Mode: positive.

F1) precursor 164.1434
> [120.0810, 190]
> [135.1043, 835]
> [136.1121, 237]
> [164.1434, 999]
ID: Ion C11H18N+, likely [M+H]+ of C11H17N; structure open. Observed at 230 s.
Ranked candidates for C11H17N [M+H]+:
- N,N-diethyl-3-methylaniline, CCN(CC)c1cccc(C)c1 0.48
- N,N-diethyl-4-methylaniline, CCN(CC)c1ccc(C)cc1 0.04
- not listed 0.48
Peak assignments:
- 120.0810: C8H10N+ (loss of C3H8)
- 135.1043: C9H13N+•
- 136.1121: C9H14N+ (loss of C2H4)
- 164.1434: C11H18N+ (precursor)

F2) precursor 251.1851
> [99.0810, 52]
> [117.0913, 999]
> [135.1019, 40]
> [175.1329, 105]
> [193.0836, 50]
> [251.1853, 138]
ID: Ion C12H27O5+, likely [M+H]+ of C12H26O5; structure open. Observed at 272 s.
Ranked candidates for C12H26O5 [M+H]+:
- CC(O)COCC(C)OC(C)COCC(C)O 0.29
- Tetrapropylene glycol, CC(O)COC(C)COC(C)COC(C)CO 0.18
- CC(O)COC(C)COCC(C)OCC(C)O 0.17
- 1-[2-[2-(2-hydroxypropoxy)propoxy]propoxy]propan-2-ol, CC(O)COCC(C)OCC(C)OCC(C)O 0.09
- 3-[3-[3-(3-hydroxypropoxy)propoxy]propoxy]propan-1-ol, OCCCOCCCOCCCOCCCO 0.09
- not listed 0.18
Peak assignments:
- 99.0810: C6H11O+
- 117.0913: C6H13O2+
- 135.1019: C6H15O3+
- 175.1329: C9H19O3+ (loss of C3H8O2)
- 251.1853: C12H27O5+ (precursor)

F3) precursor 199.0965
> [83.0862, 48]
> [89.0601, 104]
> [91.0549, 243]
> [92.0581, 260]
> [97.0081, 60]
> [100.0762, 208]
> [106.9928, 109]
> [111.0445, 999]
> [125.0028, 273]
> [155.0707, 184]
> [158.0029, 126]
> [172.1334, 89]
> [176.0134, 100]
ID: Composition C10H15O4+; not identified further. Observed at 274 s.
Peak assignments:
- 83.0862: C6H11+
- 89.0601: C4H9O2+
- 91.0549: C7H7+
- 111.0445: C6H7O2+ (loss of C4H8O2)
- 155.0707: C8H11O3+ (loss of C2H4O)

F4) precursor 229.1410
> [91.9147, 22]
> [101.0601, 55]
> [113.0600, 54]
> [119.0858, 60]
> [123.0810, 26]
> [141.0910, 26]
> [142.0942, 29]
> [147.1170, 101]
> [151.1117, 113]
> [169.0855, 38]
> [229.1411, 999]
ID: Ion C10H22NaO4+, likely [M+Na]+ of C10H22O4; structure open. Another ion of the same compound would help confirm this. Observed at 281 s.
Peak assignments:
- 101.0601: C5H9O2+
- 113.0600: C6H9O2+
- 119.0858: C9H11+
- 123.0810: C8H11O+
- 141.0910: C8H13O2+ (loss of C2H9NaO2)
- 151.1117: C10H15O+ (loss of H7NaO3)
- 229.1411: C10H22NaO4+ (precursor)

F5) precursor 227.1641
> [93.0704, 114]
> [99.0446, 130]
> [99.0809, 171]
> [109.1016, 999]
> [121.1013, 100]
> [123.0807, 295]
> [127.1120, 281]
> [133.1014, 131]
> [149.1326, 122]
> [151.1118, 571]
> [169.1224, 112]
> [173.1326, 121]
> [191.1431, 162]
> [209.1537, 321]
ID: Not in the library, but it fragments like 7-methylidene-10-oxo-4-propan-2-ylundec-5-enoic acid (C=C(C=CC(CCC(=O)O)C(C)C)CCC(C)=O) offset by -26.0157 = -C2H2. Likely C13H22O3, observed as [M+H]+. The scaffold is a hypothesis. Observed at 282 s.
Peak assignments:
- 93.0704: C7H9+
- 99.0446: C5H7O2+
- 109.1016: C8H13+
- 121.1013: C9H13+
- 123.0807: C8H11O+
- 127.1120: C8H15O+
- 133.1014: C10H13+ (loss of C3H10O3)
- 149.1326: C11H17+ (loss of C2H6O3)
- 151.1118: C10H15O+ (loss of C3H8O2)
- 169.1224: C10H17O2+ (loss of C3H6O)
- 173.1326: C13H17+ (loss of 3 H2O)
- 191.1431: C13H19O+ (loss of 2 H2O)
- 209.1537: C13H21O2+ (loss of H2O)

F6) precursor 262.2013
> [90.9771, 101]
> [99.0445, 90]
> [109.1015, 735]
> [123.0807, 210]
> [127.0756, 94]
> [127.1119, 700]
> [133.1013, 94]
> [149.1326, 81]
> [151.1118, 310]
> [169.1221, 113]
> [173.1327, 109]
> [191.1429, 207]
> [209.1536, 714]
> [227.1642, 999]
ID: Ion C13H28NO4+, likely [M+NH4]+ of C13H24O4; structure open. Observed at 283 s.
Ranked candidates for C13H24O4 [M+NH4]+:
- CC(=O)CCC(O)C1(C)CCC(C(C)(C)O)O1 0.11
- not listed 0.89
Peak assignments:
- 99.0445: C5H7O2+
- 109.1015: C8H13+
- 123.0807: C8H11O+
- 127.0756: C7H11O2+
- 127.1119: C8H15O+
- 133.1013: C10H13+
- 149.1326: C11H17+
- 151.1118: C10H15O+
- 169.1221: C10H17O2+ (loss of C3H11NO2)
- 173.1327: C13H17+ (loss of H11NO4)
- 191.1429: C13H19O+ (loss of H9NO3)
- 209.1536: C13H21O2+ (loss of 2 H2O + NH3)
- 227.1642: C13H23O3+ (loss of H2O + NH3)

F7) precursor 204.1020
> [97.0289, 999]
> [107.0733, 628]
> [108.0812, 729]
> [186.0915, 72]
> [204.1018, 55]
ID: Ion C12H14NO2+, likely [M+H]+ of C12H13NO2; structure open. Observed at 287 s.
Ranked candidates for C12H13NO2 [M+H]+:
- N-(4-methylphenyl)-4-oxopent-2-enamide, CC(=O)C=CC(=O)Nc1ccc(C)cc1 0.48
- not listed 0.52
Peak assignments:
- 97.0289: C5H5O2+
- 107.0733: C7H9N+•
- 108.0812: C7H10N+ (loss of C5H4O2)
- 186.0915: C12H12NO+ (loss of H2O)
- 204.1018: C12H14NO2+ (precursor)

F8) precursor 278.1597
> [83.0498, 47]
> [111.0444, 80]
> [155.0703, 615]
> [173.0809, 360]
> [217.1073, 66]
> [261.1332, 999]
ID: Composition C12H24NO6+; not identified further. Observed at 300 s.
Peak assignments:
- 83.0498: C5H7O+
- 111.0444: C6H7O2+
- 173.0809: C8H13O4+
- 217.1073: C10H17O5+ (loss of C2H7NO)
- 261.1332: C12H21O6+ (loss of NH3)

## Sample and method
Source given for the study: environmental samples
Instrument: Q Exactive
Preparation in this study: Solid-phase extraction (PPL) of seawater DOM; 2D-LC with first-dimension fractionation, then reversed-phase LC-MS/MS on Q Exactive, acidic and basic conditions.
Material: seawater dissolved organic matter
Method: acidic mobile phase
Setting: surface seawater, pier
Study: 2D-DOM I
Accession: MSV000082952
